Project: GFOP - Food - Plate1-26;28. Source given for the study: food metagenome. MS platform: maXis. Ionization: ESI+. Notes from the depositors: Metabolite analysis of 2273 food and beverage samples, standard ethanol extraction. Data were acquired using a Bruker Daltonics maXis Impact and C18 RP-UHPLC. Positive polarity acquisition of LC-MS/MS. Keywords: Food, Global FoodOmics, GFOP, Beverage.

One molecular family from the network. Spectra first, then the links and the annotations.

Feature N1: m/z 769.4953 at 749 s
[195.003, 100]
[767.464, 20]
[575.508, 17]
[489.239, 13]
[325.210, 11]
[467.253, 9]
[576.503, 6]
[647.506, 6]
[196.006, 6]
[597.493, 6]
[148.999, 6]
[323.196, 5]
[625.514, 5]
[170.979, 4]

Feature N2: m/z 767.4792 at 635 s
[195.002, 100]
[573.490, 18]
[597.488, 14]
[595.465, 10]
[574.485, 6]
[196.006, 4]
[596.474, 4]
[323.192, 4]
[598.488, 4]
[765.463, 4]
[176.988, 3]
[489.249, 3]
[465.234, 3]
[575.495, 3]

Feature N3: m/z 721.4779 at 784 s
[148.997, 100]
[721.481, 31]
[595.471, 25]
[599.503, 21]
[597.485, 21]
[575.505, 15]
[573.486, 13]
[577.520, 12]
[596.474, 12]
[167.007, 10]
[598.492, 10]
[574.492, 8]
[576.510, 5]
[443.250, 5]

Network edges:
N2 - N3: 46.001 (+CH2O2)
N1 - N2: 2.016 (+H2)

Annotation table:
N3: CCC=CCC=CCC=CCCCCCCCC(=O)OC(COC(=O)CCCCCCCCCCCCCCC)COP(=O)(O)OCC or a close isomer (C39H71O8P, [M+Na]+). Class: Glycerophospholipids. Confidence 0.92.
N2: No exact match. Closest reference: PG 36:2 ([M+Na]+ 797.5303), shifted by -30.0470 (-C2H6). Likely C40H73O10P, observed as [M+Na]+. The scaffold is a hypothesis.
N1: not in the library; C40H75O10P as [M+Na]+, related to N2 by +H2.
